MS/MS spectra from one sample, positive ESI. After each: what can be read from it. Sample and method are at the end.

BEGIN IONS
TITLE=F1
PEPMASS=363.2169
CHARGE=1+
163.0755 100 C10H11O2+
135.0806 86 C9H11O+
107.0856 34 C8H11+
137.0960 23 C9H13O+
81.0702 23 C6H9+
117.0700 22 C9H9+
331.1906 22 C20H27O4+
345.2065 18 C21H29O4+
363.2195 18 C21H31O5+ precursor
95.0855 17 C7H11+
91.0544 17 C7H7+
109.0652 17 C7H9O+
95.0494 17 C6H7O+
145.1013 17 C11H13+
313.1801 17 C20H25O3+
161.0961 16 C11H13O+
105.0701 16 C8H9+
119.0856 14 C9H11+
133.1016 14 C10H13+
93.0702 14 C7H9+
109.1012 13 C8H13+
147.1168 13 C11H15+
END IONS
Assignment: Ion C21H31O5+, likely [M+H]+ of C21H30O5; structure open. (p = 0.87). RT 9.9 min.

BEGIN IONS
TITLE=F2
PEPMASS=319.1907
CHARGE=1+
319.1909 100 C19H27O4+ precursor
217.1227 97 C14H17O2+
97.0286 41 C5H5O2+
161.0963 38 C11H13O+
189.1276 24 C13H17O+
287.1647 21 C18H23O3+
133.1013 16 C10H13+
175.1120 14 C12H15O+
269.1542 11 C18H21O2+
259.1698 7 C17H23O2+
190.1353 7
129.0549 6 C6H9O3+
301.1803 6 C19H25O3+
191.1432 6 C13H19O+
139.0757 5 C8H11O2+
147.0807 4 C10H11O+
171.1170 4 C13H15+
109.0649 4 C7H9O+
227.1432 4 C16H19O+
END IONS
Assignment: Composition C19H27O4+; not identified further. (p = 1.00). RT 9.9 min.

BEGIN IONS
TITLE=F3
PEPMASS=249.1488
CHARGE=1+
249.1488 100 C15H21O3+ precursor
175.1119 62 C12H15O+
189.1273 38 C13H17O+
85.0287 35 C4H5O2+
217.1221 34 C14H17O2+
130.1589 23
119.0856 21 C9H11+
105.0699 21 C8H9+
107.0858 20 C8H11+
133.1015 19 C10H13+
231.1379 18 C15H19O2+
93.0702 18 C7H9+
157.1014 18 C12H13+
193.1225 15 C12H17O2+
161.0966 15 C11H13O+
147.1168 14 C11H15+
109.0648 14 C7H9O+
189.1633 13
171.1170 13 C13H15+
149.0963 13 C10H13O+
121.1010 12 C9H13+
147.0805 12 C10H11O+
END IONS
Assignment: Composition C15H21O3+; not identified further. (p = 1.00). RT 9.9 min.

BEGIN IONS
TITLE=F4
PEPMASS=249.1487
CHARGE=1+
85.0286 100 C4H5O2+
127.0391 41 C6H7O3+
249.1491 39 C15H21O3+ precursor
137.0598 24 C8H9O2+
107.0493 12 C7H7O+
107.0859 11 C8H11+
175.1118 11 C12H15O+
189.1278 10 C13H17O+
81.0702 10 C6H9+
133.1010 9 C10H13+
171.1172 9 C13H15+
119.0855 9 C9H11+
121.1011 8 C9H13+
217.1589 7
95.0857 7 C7H11+
147.1169 7 C11H15+
79.0546 7 C6H7+
105.0700 7 C8H9+
161.0959 7 C11H13O+
123.0805 7 C8H11O+
147.0805 7 C10H11O+
95.0492 6 C6H7O+
END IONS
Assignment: Composition C15H21O3+; not identified further. (p = 1.00). RT 10.0 min.

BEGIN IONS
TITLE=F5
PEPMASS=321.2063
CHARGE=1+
321.2064 100 C19H29O4+ precursor
219.1384 75 C14H19O2+
191.1432 31 C13H19O+
97.0286 20 C5H5O2+
289.1798 17 C18H25O3+
177.1279 5 C12H17O+
163.1123 4 C11H15O+
135.0807 4 C9H11O+
95.0857 4 C7H11+
121.1014 4 C9H13+
123.0806 3 C8H11O+
193.1589 3 C13H21O+
129.0549 3 C6H9O3+
81.0702 3 C6H9+
135.1168 3 C10H15+
303.1950 3 C19H27O3+
173.1333 3 C13H17+
END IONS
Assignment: Ion C19H29O4+, likely [M+H]+ of C19H28O4; structure open. (p = 0.72). RT 10.1 min.

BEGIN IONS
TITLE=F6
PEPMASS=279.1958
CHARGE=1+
247.1695 100 C16H23O2+
219.1746 79 C15H23O+
205.1226 34 C13H17O2+
279.1972 33 C17H27O3+ precursor
201.1639 33 C15H21+
159.1170 18 C12H15+
247.1334 17
219.1410 15
163.1119 13 C11H15O+
149.0235 11
229.1590 10 C16H21O+
145.1013 10 C11H13+
95.0856 8 C7H11+
81.0702 7 C6H9+
109.1013 7 C8H13+
107.0856 7 C8H11+
205.1581 6 C14H21O+
121.1015 6 C9H13+
173.1324 6 C13H17+
187.1483 6 C14H19+
151.1120 5 C10H15O+
191.1065 5 C12H15O2+
END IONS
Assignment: Composition C17H27O3+; not identified further. (p = 1.00). RT 10.1 min.

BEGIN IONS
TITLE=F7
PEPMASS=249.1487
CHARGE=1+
137.0599 100 C8H9O2+
107.0856 13 C8H11+
81.0701 11 C6H9+
111.0442 9 C6H7O2+
249.1492 8 C15H21O3+ precursor
185.1327 8 C14H17+
203.1433 7 C14H19O+
109.0649 6 C7H9O+
213.1276 6 C15H17O+
79.0545 6 C6H7+
175.1483 5 C13H19+
END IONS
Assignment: Composition C15H21O3+; not identified further. (p = 1.00). RT 10.1 min.

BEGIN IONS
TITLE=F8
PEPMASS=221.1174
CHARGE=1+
165.0548 100 C9H9O3+
221.1174 96 C13H17O3+ precursor
179.1068 77 C11H15O2+
161.0963 68 C11H13O+
137.0598 15 C8H9O2+
203.1068 14 C13H15O2+
175.1120 13 C12H15O+
133.1015 5 C10H13+
193.1231 5 C12H17O2+
END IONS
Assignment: Composition C13H17O3+; not identified further. (p = 1.00). RT 10.3 min.

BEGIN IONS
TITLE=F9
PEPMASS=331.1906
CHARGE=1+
271.1695 100 C18H23O2+
149.0599 31 C9H9O2+
191.1066 12 C12H15O2+
331.1898 8 C20H27O4+ precursor
177.0911 7 C11H13O2+
121.1012 6 C9H13+
173.0963 5 C12H13O+
229.1589 4 C16H21O+
END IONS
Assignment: Composition C20H27O4+; not identified further. (p = 1.00). RT 10.3 min.

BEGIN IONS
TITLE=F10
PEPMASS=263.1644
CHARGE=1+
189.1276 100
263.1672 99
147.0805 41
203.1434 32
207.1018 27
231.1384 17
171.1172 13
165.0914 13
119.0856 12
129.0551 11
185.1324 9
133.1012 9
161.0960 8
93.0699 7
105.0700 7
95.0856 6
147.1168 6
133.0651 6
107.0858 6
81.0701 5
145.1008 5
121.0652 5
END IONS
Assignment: No confident match or formula. RT 10.3 min.

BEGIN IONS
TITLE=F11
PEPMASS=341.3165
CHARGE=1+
313.3215 100 C19H41N2O+
212.1646 94 C12H22NO2+
172.1696 51 C10H22NO+
170.1540 42 C10H20NO+
142.1591 42 C9H20N+
341.3164 13 C20H41N2O2+ precursor
184.1696 5 C11H22NO+
END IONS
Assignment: Composition C20H41N2O2+; not identified further. (p = 1.00). RT 10.4 min.

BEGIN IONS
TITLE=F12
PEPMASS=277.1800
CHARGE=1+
137.0598 100 C8H9O2+
111.0441 12 C6H7O2+
81.0701 11 C6H9+
277.1803 9 C17H25O3+ precursor
231.1745 8 C16H23O+
203.1796 6 C15H23+
161.0963 6 C11H13O+
109.0649 6 C7H9O+
147.1169 5 C11H15+
175.1119 5 C12H15O+
249.1851 5 C16H25O2+
END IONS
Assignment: Composition C17H25O3+; not identified further. (p = 1.00). RT 10.6 min.

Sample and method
Source given for the study: Ocean Environmental Samples
Acquired on: Q Exactive
Study design: Environmental ocean samples from a plumes and blooms study were profiled by untargeted LC-MS on a Q Exactive. Domoic acid and related standards are included as reference compounds.
Method: Q Exactive LC-MS
Dataset: 220420 PlumesBlooms EnvMetabOrbi
